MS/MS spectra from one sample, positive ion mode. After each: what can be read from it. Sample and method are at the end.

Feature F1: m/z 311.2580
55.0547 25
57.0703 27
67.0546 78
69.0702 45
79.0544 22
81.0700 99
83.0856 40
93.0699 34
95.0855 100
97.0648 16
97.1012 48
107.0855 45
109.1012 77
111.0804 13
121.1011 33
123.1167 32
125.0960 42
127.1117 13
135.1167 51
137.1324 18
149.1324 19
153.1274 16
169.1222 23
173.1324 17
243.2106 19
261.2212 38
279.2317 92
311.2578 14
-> Ion formula C19H35O3+; adduct and structure open. Likely class: Fatty Acyls. Estimated probability 1.00. Elutes at 7.8 min.
Fragment ions: 55.0547 = C4H7+; 57.0703 = C4H9+; 67.0546 = C5H7+; 69.0702 = C5H9+; 79.0544 = C6H7+; 81.0700 = C6H9+; 83.0856 = C6H11+; 93.0699 = C7H9+; 95.0855 = C7H11+; 97.0648 = C6H9O+; 97.1012 = C7H13+; 107.0855 = C8H11+; 109.1012 = C8H13+; 111.0804 = C7H11O+; 123.1167 = C9H15+ loss of C10H20O3; 125.0960 = C8H13O+ loss of C11H22O2; 127.1117 = C8H15O+ loss of C11H20O2; 137.1324 = C10H17+ loss of C9H18O3; 149.1324 = C11H17+ loss of C8H18O3; 153.1274 = C10H17O+ loss of C9H18O2; 169.1222 = C10H17O2+ loss of C9H18O; 243.2106 = C18H27+ loss of CH8O3; 261.2212 = C18H29O+ loss of CH6O2; 279.2317 = C18H31O2+ loss of CH4O; 311.2578 = C19H35O3+ (precursor)

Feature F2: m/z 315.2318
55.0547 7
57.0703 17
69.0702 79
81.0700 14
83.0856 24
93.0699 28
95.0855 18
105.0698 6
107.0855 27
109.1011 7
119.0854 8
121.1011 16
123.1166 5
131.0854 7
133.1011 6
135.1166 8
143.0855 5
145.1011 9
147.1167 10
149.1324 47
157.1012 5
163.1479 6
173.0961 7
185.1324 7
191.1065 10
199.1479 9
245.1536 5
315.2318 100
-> Ion formula C21H31O2+; adduct and structure open. Estimated probability 1.00. Elutes at 7.8 min.
Fragment ions: 55.0547 = C4H7+; 57.0703 = C4H9+; 69.0702 = C5H9+; 81.0700 = C6H9+; 83.0856 = C6H11+; 93.0699 = C7H9+; 95.0855 = C7H11+; 105.0698 = C8H9+; 107.0855 = C8H11+; 109.1011 = C8H13+; 119.0854 = C9H11+ loss of C12H20O2; 123.1166 = C9H15+ loss of C12H16O2; 131.0854 = C10H11+ loss of C11H20O2; 143.0855 = C11H11+ loss of C10H20O2; 145.1011 = C11H13+ loss of C10H18O2; 149.1324 = C11H17+ loss of C10H14O2; 157.1012 = C12H13+ loss of C9H18O2; 163.1479 = C12H19+ loss of C9H12O2; 173.0961 = C12H13O+ loss of C9H18O; 185.1324 = C14H17+ loss of C7H14O2; 191.1065 = C12H15O2+ loss of C9H16; 199.1479 = C15H19+ loss of C6H12O2; 245.1536 = C16H21O2+ loss of C5H10; 315.2318 = C21H31O2+ (precursor)

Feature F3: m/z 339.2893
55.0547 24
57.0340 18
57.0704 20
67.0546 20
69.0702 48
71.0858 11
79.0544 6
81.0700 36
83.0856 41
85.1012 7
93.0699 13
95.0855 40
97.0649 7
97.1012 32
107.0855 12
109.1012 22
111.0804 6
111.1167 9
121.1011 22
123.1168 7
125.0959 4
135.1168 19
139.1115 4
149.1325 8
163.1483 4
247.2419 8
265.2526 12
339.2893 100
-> Likely formula C21H40O4 ([M+H-H2O]+, ion C21H39O3+). Likely class: Glycerolipids. Estimated probability 0.98. Elutes at 7.9 min.
Fragment ions: 55.0547 = C4H7+; 57.0340 = C3H5O+; 57.0704 = C4H9+; 67.0546 = C5H7+; 69.0702 = C5H9+; 71.0858 = C5H11+; 79.0544 = C6H7+; 81.0700 = C6H9+; 83.0856 = C6H11+; 85.1012 = C6H13+; 93.0699 = C7H9+; 95.0855 = C7H11+; 97.0649 = C6H9O+; 97.1012 = C7H13+; 107.0855 = C8H11+; 109.1012 = C8H13+; 111.0804 = C7H11O+; 111.1167 = C8H15+; 123.1168 = C9H15+; 125.0959 = C8H13O+; 139.1115 = C9H15O+; 149.1325 = C11H17+ loss of C10H22O3; 163.1483 = C12H19+ loss of C9H20O3; 247.2419 = C18H31+ loss of C3H8O3; 265.2526 = C18H33O+ loss of C3H6O2; 339.2893 = C21H39O3+ (precursor)

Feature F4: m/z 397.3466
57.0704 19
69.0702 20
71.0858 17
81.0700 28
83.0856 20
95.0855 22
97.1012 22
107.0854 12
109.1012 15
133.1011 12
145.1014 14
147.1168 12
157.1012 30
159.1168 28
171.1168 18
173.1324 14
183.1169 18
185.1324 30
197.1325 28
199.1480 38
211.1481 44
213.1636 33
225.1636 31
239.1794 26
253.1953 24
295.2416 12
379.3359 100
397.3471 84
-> Ion formula C28H45O+; adduct and structure open. Likely class: Steroids and steroid derivatives. Estimated probability 1.00. Elutes at 7.9 min.
Fragment ions: 57.0704 = C4H9+; 69.0702 = C5H9+; 71.0858 = C5H11+; 81.0700 = C6H9+; 83.0856 = C6H11+; 95.0855 = C7H11+; 97.1012 = C7H13+; 107.0854 = C8H11+; 109.1012 = C8H13+; 145.1014 = C11H13+; 157.1012 = C12H13+; 159.1168 = C12H15+; 171.1168 = C13H15+; 173.1324 = C13H17+; 183.1169 = C14H15+; 185.1324 = C14H17+; 197.1325 = C15H17+; 199.1480 = C15H19+ loss of C13H26O; 211.1481 = C16H19+ loss of C12H26O; 213.1636 = C16H21+ loss of C12H24O; 225.1636 = C17H21+ loss of C11H24O; 239.1794 = C18H23+ loss of C10H22O; 253.1953 = C19H25+ loss of C9H20O; 295.2416 = C22H31+ loss of C6H14O; 379.3359 = C28H43+ loss of H2O; 397.3471 = C28H45O+ (precursor)

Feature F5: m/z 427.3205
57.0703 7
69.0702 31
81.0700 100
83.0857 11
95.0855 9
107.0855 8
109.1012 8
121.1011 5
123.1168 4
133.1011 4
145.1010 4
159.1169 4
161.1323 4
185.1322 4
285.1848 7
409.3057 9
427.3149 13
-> Ion formula C28H43O3+; adduct and structure open. Likely class: Steroids and steroid derivatives. Estimated probability 1.00. Elutes at 7.9 min.
Fragment ions: 57.0703 = C4H9+; 69.0702 = C5H9+; 81.0700 = C6H9+; 83.0857 = C6H11+; 95.0855 = C7H11+; 107.0855 = C8H11+; 109.1012 = C8H13+; 123.1168 = C9H15+; 145.1010 = C11H13+; 159.1169 = C12H15+; 161.1323 = C12H17+; 185.1322 = C14H17+; 285.1848 = C19H25O2+ loss of C9H18O
Chance of each structure for C28H42O3 [M+H]+: 5,8-Epidioxyergosta-6,9(11),22-trien-3-ol, CC(C)C(C)C=CC(C)C1CCC2C34C=CC5(CC(O)CCC5(C)C3=CCC12C)OO4 (16%); other (84%)

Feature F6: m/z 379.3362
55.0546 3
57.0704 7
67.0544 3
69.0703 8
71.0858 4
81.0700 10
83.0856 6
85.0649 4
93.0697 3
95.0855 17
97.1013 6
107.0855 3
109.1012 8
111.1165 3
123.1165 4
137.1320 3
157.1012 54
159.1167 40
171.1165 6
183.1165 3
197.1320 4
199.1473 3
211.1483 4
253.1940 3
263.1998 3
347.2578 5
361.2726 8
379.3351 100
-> Ion formula C28H43+; adduct and structure open. Estimated probability 0.93. Elutes at 7.9 min.
Fragment ions: 55.0546 = C4H7+; 57.0704 = C4H9+; 67.0544 = C5H7+; 69.0703 = C5H9+; 71.0858 = C5H11+; 81.0700 = C6H9+; 83.0856 = C6H11+; 93.0697 = C7H9+; 95.0855 = C7H11+; 97.1013 = C7H13+; 107.0855 = C8H11+; 109.1012 = C8H13+; 111.1165 = C8H15+; 123.1165 = C9H15+; 137.1320 = C10H17+; 157.1012 = C12H13+; 159.1167 = C12H15+; 171.1165 = C13H15+; 183.1165 = C14H15+ loss of C14H28; 197.1320 = C15H17+ loss of C13H26; 199.1473 = C15H19+ loss of C13H24; 211.1483 = C16H19+ loss of C12H24; 379.3351 = C28H43+ (precursor)
Chance of each structure: Cc1c2c(cc3c1CCC1(C)C3CCC1C(C)CCC(C)C(C)C)CC(O)CC2 as [M+H-H2O]+ (11%); CC(C)C(C)CCC(C)C1CCC2C3=C(CCC21C)C1(C)CCC(O)CC1=CC3O as [M+H-2H2O]+ (in silico) (5%); other (84%)

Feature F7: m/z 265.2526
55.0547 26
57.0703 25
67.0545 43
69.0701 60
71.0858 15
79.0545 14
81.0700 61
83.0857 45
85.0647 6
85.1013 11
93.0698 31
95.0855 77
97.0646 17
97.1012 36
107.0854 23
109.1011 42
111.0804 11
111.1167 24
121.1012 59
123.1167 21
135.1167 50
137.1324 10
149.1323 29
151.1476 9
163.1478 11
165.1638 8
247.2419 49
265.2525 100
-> Ion formula C18H33O+; adduct and structure open. Likely class: Fatty Acyls. Estimated probability 1.00. Elutes at 7.9 min.
Fragment ions: 55.0547 = C4H7+; 57.0703 = C4H9+; 67.0545 = C5H7+ loss of C13H26O; 69.0701 = C5H9+ loss of C13H24O; 71.0858 = C5H11+ loss of C13H22O; 79.0545 = C6H7+ loss of C12H26O; 81.0700 = C6H9+ loss of C12H24O; 83.0857 = C6H11+ loss of C12H22O; 85.0647 = C5H9O+ loss of C13H24; 85.1013 = C6H13+ loss of C12H20O; 93.0698 = C7H9+ loss of C11H24O; 95.0855 = C7H11+ loss of C11H22O; 97.0646 = C6H9O+ loss of C12H24; 97.1012 = C7H13+ loss of C11H20O; 107.0854 = C8H11+ loss of C10H22O; 109.1011 = C8H13+ loss of C10H20O; 111.0804 = C7H11O+ loss of C11H22; 111.1167 = C8H15+ loss of C10H18O; 123.1167 = C9H15+ loss of C9H18O; 137.1324 = C10H17+ loss of C8H16O; 149.1323 = C11H17+ loss of C7H16O; 151.1476 = C11H19+ loss of C7H14O; 163.1478 = C12H19+ loss of C6H14O; 165.1638 = C12H21+ loss of C6H12O; 247.2419 = C18H31+ loss of H2O; 265.2525 = C18H33O+ (precursor)

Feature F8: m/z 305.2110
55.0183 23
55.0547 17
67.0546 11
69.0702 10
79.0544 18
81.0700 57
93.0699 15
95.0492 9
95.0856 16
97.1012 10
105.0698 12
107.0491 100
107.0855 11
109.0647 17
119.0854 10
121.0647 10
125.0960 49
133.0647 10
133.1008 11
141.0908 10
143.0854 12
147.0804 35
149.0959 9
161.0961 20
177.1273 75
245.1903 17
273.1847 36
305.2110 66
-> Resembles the [M+H-H2O]+ spectrum of FA 18:3;O2 (m/z 293.2111); the precursor differs by +C. That gives C19H29O3+. The scaffold is a hypothesis. Elutes at 7.9 min.
Fragment ions: 55.0183 = C3H3O+; 55.0547 = C4H7+; 67.0546 = C5H7+; 69.0702 = C5H9+; 79.0544 = C6H7+; 81.0700 = C6H9+; 93.0699 = C7H9+; 95.0492 = C6H7O+; 95.0856 = C7H11+; 97.1012 = C7H13+; 105.0698 = C8H9+; 107.0491 = C7H7O+ loss of C12H22O2; 107.0855 = C8H11+ loss of C11H18O3; 109.0647 = C7H9O+ loss of C12H20O2; 119.0854 = C9H11+ loss of C10H18O3; 121.0647 = C8H9O+ loss of C11H20O2; 125.0960 = C8H13O+ loss of C11H16O2; 133.0647 = C9H9O+ loss of C10H20O2; 143.0854 = C11H11+ loss of C8H18O3; 147.0804 = C10H11O+ loss of C9H18O2; 149.0959 = C10H13O+ loss of C9H16O2; 161.0961 = C11H13O+ loss of C8H16O2; 177.1273 = C12H17O+ loss of C7H12O2; 305.2110 = C19H29O3+ (precursor)

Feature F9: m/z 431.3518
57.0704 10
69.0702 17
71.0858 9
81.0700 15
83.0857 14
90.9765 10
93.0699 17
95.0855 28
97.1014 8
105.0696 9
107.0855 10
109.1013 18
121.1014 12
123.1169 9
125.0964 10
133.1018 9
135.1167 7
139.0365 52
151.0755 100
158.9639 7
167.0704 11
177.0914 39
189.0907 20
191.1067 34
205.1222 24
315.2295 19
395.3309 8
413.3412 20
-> Ion formula C28H47O3+; adduct and structure open. Estimated probability 0.98. Elutes at 7.9 min.
Fragment ions: 57.0704 = C4H9+; 69.0702 = C5H9+; 71.0858 = C5H11+; 81.0700 = C6H9+; 83.0857 = C6H11+; 93.0699 = C7H9+; 95.0855 = C7H11+; 97.1014 = C7H13+; 105.0696 = C8H9+; 107.0855 = C8H11+; 109.1013 = C8H13+; 123.1169 = C9H15+; 125.0964 = C8H13O+; 151.0755 = C9H11O2+; 167.0704 = C9H11O3+; 177.0914 = C11H13O2+; 189.0907 = C12H13O2+; 191.1067 = C12H15O2+; 205.1222 = C13H17O2+; 395.3309 = C28H43O+ loss of 2 H2O; 413.3412 = C28H45O2+ loss of H2O

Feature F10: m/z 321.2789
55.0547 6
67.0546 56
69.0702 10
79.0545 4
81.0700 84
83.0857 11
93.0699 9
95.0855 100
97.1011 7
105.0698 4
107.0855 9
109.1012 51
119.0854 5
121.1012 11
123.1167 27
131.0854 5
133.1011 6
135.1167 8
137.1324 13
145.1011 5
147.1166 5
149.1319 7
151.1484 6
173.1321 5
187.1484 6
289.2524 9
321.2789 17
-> Ion formula C21H37O2+; adduct and structure open. Estimated probability 1.00. Elutes at 8.0 min.
Fragment ions: 55.0547 = C4H7+; 67.0546 = C5H7+; 69.0702 = C5H9+; 79.0545 = C6H7+; 81.0700 = C6H9+; 83.0857 = C6H11+; 93.0699 = C7H9+; 95.0855 = C7H11+; 97.1011 = C7H13+; 105.0698 = C8H9+; 107.0855 = C8H11+; 109.1012 = C8H13+; 119.0854 = C9H11+; 123.1167 = C9H15+ loss of C12H22O2; 131.0854 = C10H11+ loss of C11H26O2; 137.1324 = C10H17+ loss of C11H20O2; 145.1011 = C11H13+ loss of C10H24O2; 149.1319 = C11H17+ loss of C10H20O2; 151.1484 = C11H19+ loss of C10H18O2; 173.1321 = C13H17+ loss of C8H20O2; 289.2524 = C20H33O+ loss of CH4O; 321.2789 = C21H37O2+ (precursor)

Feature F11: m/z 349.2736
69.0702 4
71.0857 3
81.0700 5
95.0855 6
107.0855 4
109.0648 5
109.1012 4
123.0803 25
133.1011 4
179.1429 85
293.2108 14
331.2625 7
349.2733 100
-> Likely formula C22H36O3 ([M+H]+, ion C22H37O3+). Estimated probability 0.79. Elutes at 8.0 min.
Fragment ions: 69.0702 = C5H9+; 71.0857 = C5H11+; 81.0700 = C6H9+; 95.0855 = C7H11+; 107.0855 = C8H11+; 109.0648 = C7H9O+; 109.1012 = C8H13+; 123.0803 = C8H11O+; 179.1429 = C12H19O+ loss of C10H18O2; 293.2108 = C18H29O3+ loss of C4H8; 331.2625 = C22H35O2+ loss of H2O; 349.2733 = C22H37O3+ (precursor)
Chance of each structure for C22H36O3 [M+H]+: 12,15-Epoxy-13,14-dimethyleicosa-10,12,14-trienoic acid, CCCCCc1oc(C=CCCCCCCCCC(=O)O)c(C)c1C (38%); other (62%)

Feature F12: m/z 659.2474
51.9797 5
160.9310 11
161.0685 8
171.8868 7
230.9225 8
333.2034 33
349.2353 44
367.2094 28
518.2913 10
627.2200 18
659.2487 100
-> No annotation. Elutes at 8.0 min.

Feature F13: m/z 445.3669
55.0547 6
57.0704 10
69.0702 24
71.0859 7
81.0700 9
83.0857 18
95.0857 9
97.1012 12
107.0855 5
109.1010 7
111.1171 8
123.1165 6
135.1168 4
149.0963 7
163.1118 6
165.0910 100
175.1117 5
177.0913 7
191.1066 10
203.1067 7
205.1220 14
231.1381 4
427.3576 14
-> Ion formula C29H49O3+; adduct and structure open. Likely class: Prenol lipids. Estimated probability 1.00. Elutes at 8.1 min.
Fragment ions: 55.0547 = C4H7+; 57.0704 = C4H9+; 69.0702 = C5H9+; 71.0859 = C5H11+; 81.0700 = C6H9+; 83.0857 = C6H11+; 95.0857 = C7H11+; 97.1012 = C7H13+; 107.0855 = C8H11+; 109.1010 = C8H13+; 111.1171 = C8H15+; 123.1165 = C9H15+; 149.0963 = C10H13O+; 163.1118 = C11H15O+; 165.0910 = C10H13O2+; 175.1117 = C12H15O+; 177.0913 = C11H13O2+; 191.1066 = C12H15O2+; 203.1067 = C13H15O2+; 205.1220 = C13H17O2+; 231.1381 = C15H19O2+; 427.3576 = C29H47O2+ loss of H2O

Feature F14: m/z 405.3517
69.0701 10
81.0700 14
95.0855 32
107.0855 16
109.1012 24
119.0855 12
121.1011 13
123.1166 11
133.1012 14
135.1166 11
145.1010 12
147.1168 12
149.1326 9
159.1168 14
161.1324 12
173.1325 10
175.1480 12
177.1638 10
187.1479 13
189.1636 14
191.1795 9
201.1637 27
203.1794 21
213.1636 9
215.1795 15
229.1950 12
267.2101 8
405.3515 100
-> Ion formula C30H45+; adduct and structure open. Estimated probability 0.98. Elutes at 8.1 min.
Fragment ions: 69.0701 = C5H9+; 81.0700 = C6H9+; 95.0855 = C7H11+; 107.0855 = C8H11+; 109.1012 = C8H13+; 119.0855 = C9H11+; 123.1166 = C9H15+; 145.1010 = C11H13+; 149.1326 = C11H17+; 159.1168 = C12H15+; 161.1324 = C12H17+; 173.1325 = C13H17+; 175.1480 = C13H19+; 177.1638 = C13H21+; 187.1479 = C14H19+; 189.1636 = C14H21+; 191.1795 = C14H23+; 201.1637 = C15H21+; 203.1794 = C15H23+; 213.1636 = C16H21+ loss of C14H24; 215.1795 = C16H23+ loss of C14H22; 229.1950 = C17H25+ loss of C13H20; 267.2101 = C20H27+ loss of C10H18; 405.3515 = C30H45+ (precursor)

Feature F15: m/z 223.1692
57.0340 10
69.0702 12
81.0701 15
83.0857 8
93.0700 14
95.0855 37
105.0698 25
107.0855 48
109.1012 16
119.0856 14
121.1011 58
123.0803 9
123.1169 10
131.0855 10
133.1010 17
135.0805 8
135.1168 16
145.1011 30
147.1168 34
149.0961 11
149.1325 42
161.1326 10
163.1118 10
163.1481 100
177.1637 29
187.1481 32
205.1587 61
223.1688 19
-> Ion formula C14H23O2+; adduct and structure open. Estimated probability 1.00. Elutes at 8.1 min.
Fragment ions: 57.0340 = C3H5O+ loss of C11H18O; 69.0702 = C5H9+ loss of C9H14O2; 81.0701 = C6H9+ loss of C8H14O2; 83.0857 = C6H11+ loss of C8H12O2; 93.0700 = C7H9+ loss of C7H14O2; 95.0855 = C7H11+ loss of C7H12O2; 105.0698 = C8H9+ loss of C6H14O2; 107.0855 = C8H11+ loss of C6H12O2; 109.1012 = C8H13+ loss of C6H10O2; 119.0856 = C9H11+ loss of C5H12O2; 123.0803 = C8H11O+ loss of C6H12O; 123.1169 = C9H15+ loss of C5H8O2; 135.0805 = C9H11O+ loss of C5H12O; 145.1011 = C11H13+ loss of C3H10O2; 149.0961 = C10H13O+ loss of C4H10O; 149.1325 = C11H17+ loss of C3H6O2; 161.1326 = C12H17+ loss of C2H6O2; 163.1118 = C11H15O+ loss of C3H8O; 163.1481 = C12H19+ loss of C2H4O2; 177.1637 = C13H21+ loss of CH2O2; 187.1481 = C14H19+ loss of 2 H2O; 205.1587 = C14H21O+ loss of H2O; 223.1688 = C14H23O2+ (precursor)

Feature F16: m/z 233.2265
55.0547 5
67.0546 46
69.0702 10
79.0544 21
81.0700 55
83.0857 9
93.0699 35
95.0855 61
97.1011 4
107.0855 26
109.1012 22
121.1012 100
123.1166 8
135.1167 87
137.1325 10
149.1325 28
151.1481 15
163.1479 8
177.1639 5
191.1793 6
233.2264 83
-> Ion formula C17H29+; adduct and structure open. Estimated probability 1.00. Elutes at 8.1 min.
Fragment ions: 55.0547 = C4H7+ loss of C13H22; 67.0546 = C5H7+ loss of C12H22; 69.0702 = C5H9+ loss of C12H20; 79.0544 = C6H7+ loss of C11H22; 81.0700 = C6H9+ loss of C11H20; 83.0857 = C6H11+ loss of C11H18; 93.0699 = C7H9+ loss of C10H20; 95.0855 = C7H11+ loss of C10H18; 97.1011 = C7H13+ loss of C10H16; 107.0855 = C8H11+ loss of C9H18; 109.1012 = C8H13+ loss of C9H16; 123.1166 = C9H15+ loss of C8H14; 137.1325 = C10H17+ loss of C7H12; 149.1325 = C11H17+ loss of C6H12; 151.1481 = C11H19+ loss of C6H10; 163.1479 = C12H19+ loss of C5H10; 177.1639 = C13H21+ loss of C4H8; 191.1793 = C14H23+ loss of C3H6; 233.2264 = C17H29+ (precursor)

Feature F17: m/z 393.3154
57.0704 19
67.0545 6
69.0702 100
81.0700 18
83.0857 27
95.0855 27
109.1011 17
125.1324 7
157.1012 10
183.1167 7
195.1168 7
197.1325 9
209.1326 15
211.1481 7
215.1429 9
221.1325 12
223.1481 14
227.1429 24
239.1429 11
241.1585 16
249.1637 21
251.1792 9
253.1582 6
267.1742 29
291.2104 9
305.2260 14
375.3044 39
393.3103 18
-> Ion formula C28H41O+; adduct and structure open. Estimated probability 0.97. Elutes at 8.1 min.
Fragment ions: 57.0704 = C4H9+; 67.0545 = C5H7+; 69.0702 = C5H9+; 81.0700 = C6H9+; 83.0857 = C6H11+; 95.0855 = C7H11+; 109.1011 = C8H13+; 125.1324 = C9H17+; 157.1012 = C12H13+; 183.1167 = C14H15+; 195.1168 = C15H15+ loss of C13H26O; 197.1325 = C15H17+ loss of C13H24O; 209.1326 = C16H17+ loss of C12H24O; 211.1481 = C16H19+ loss of C12H22O; 215.1429 = C15H19O+ loss of C13H22; 221.1325 = C17H17+ loss of C11H24O; 223.1481 = C17H19+ loss of C11H22O; 227.1429 = C16H19O+ loss of C12H22; 239.1429 = C17H19O+ loss of C11H22; 241.1585 = C17H21O+ loss of C11H20; 249.1637 = C19H21+ loss of C9H20O; 251.1792 = C19H23+ loss of C9H18O; 253.1582 = C18H21O+ loss of C10H20; 267.1742 = C19H23O+ loss of C9H18; 291.2104 = C22H27+ loss of C6H14O; 305.2260 = C23H29+ loss of C5H12O; 375.3044 = C28H39+ loss of H2O

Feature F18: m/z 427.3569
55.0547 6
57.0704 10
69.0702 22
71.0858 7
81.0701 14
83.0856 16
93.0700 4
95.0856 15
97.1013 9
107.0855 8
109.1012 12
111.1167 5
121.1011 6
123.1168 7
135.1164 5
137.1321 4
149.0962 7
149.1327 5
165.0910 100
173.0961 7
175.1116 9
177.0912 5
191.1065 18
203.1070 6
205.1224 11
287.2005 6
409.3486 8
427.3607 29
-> Ion formula C29H47O2+; adduct and structure open. Likely class: Prenol lipids. Estimated probability 0.99. Elutes at 8.2 min.
Fragment ions: 55.0547 = C4H7+; 57.0704 = C4H9+; 69.0702 = C5H9+; 71.0858 = C5H11+; 81.0701 = C6H9+; 83.0856 = C6H11+; 93.0700 = C7H9+; 95.0856 = C7H11+; 97.1013 = C7H13+; 107.0855 = C8H11+; 109.1012 = C8H13+; 111.1167 = C8H15+; 123.1168 = C9H15+; 137.1321 = C10H17+; 149.0962 = C10H13O+; 149.1327 = C11H17+; 165.0910 = C10H13O2+; 173.0961 = C12H13O+; 175.1116 = C12H15O+; 177.0912 = C11H13O2+; 191.1065 = C12H15O2+; 203.1070 = C13H15O2+; 205.1224 = C13H17O2+; 287.2005 = C19H27O2+ loss of C10H20; 427.3607 = C29H47O2+ (precursor)

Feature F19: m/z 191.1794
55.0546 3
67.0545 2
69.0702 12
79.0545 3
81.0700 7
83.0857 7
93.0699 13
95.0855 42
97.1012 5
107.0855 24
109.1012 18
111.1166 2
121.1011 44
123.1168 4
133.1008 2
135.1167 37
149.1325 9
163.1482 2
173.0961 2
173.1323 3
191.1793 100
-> Ion formula C14H23+; adduct and structure open. Estimated probability 1.00. Elutes at 8.2 min.
Fragment ions: 55.0546 = C4H7+ loss of C10H16; 67.0545 = C5H7+ loss of C9H16; 69.0702 = C5H9+ loss of C9H14; 79.0545 = C6H7+ loss of C8H16; 81.0700 = C6H9+ loss of C8H14; 83.0857 = C6H11+ loss of C8H12; 93.0699 = C7H9+ loss of C7H14; 95.0855 = C7H11+ loss of C7H12; 97.1012 = C7H13+ loss of C7H10; 107.0855 = C8H11+ loss of C6H12; 109.1012 = C8H13+ loss of C6H10; 111.1166 = C8H15+ loss of C6H8; 123.1168 = C9H15+ loss of C5H8; 149.1325 = C11H17+ loss of C3H6; 163.1482 = C12H19+ loss of C2H4; 191.1793 = C14H23+ (precursor)

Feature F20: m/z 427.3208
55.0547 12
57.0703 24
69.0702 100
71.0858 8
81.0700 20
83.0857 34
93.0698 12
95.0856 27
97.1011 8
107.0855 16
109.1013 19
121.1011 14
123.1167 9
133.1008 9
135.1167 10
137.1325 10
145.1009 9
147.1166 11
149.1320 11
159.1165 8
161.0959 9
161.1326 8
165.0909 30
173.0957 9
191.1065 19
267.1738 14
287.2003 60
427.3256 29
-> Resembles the [M+H]+ spectrum of Ergosterol peroxide (CC(C)C(C)C=CC(C)C1CCC2C1(C)CCC1C23C=CC2(CC(O)CCC12C)OO3, m/z 429.3363); the precursor differs by -H2. That gives C28H42O3 ([M+H]+). The formula is firmer than the structure. Elutes at 8.3 min.
Fragment ions: 55.0547 = C4H7+; 57.0703 = C4H9+; 69.0702 = C5H9+; 81.0700 = C6H9+; 83.0857 = C6H11+; 93.0698 = C7H9+; 95.0856 = C7H11+; 97.1011 = C7H13+; 107.0855 = C8H11+; 109.1013 = C8H13+; 123.1167 = C9H15+; 137.1325 = C10H17+; 145.1009 = C11H13+; 149.1320 = C11H17+; 159.1165 = C12H15+; 161.0959 = C11H13O+; 161.1326 = C12H17+; 173.0957 = C12H13O+; 191.1065 = C12H15O2+; 267.1738 = C19H23O+ loss of C9H20O2; 427.3256 = C28H43O3+ (precursor)

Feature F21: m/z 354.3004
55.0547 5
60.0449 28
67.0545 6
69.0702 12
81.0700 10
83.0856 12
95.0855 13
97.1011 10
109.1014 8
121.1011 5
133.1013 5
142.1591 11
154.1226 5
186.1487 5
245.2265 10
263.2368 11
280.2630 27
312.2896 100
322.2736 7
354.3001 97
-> Ion formula C21H40NO3+; adduct and structure open. Estimated probability 0.98. Elutes at 8.3 min.
Fragment ions: 55.0547 = C4H7+; 60.0449 = C2H6NO+; 67.0545 = C5H7+; 69.0702 = C5H9+; 81.0700 = C6H9+; 83.0856 = C6H11+; 95.0855 = C7H11+; 97.1011 = C7H13+; 109.1014 = C8H13+; 142.1591 = C9H20N+; 154.1226 = C9H16NO+; 186.1487 = C10H20NO2+ loss of C11H20O; 245.2265 = C18H29+ loss of C3H11NO3; 263.2368 = C18H31O+ loss of C3H9NO2; 280.2630 = C18H34NO+ loss of C3H6O2; 312.2896 = C19H38NO2+ loss of C2H2O; 322.2736 = C20H36NO2+ loss of CH4O; 354.3001 = C21H40NO3+ (precursor)

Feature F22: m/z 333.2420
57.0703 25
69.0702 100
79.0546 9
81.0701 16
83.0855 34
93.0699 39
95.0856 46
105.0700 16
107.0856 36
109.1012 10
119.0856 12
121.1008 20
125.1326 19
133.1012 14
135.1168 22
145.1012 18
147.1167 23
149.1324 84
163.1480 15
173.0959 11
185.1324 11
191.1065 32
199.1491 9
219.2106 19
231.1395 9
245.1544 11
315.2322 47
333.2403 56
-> Not annotated. Elutes at 8.3 min.

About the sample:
Source given for the study: environmental samples
Acquired on: Q Exactive
Study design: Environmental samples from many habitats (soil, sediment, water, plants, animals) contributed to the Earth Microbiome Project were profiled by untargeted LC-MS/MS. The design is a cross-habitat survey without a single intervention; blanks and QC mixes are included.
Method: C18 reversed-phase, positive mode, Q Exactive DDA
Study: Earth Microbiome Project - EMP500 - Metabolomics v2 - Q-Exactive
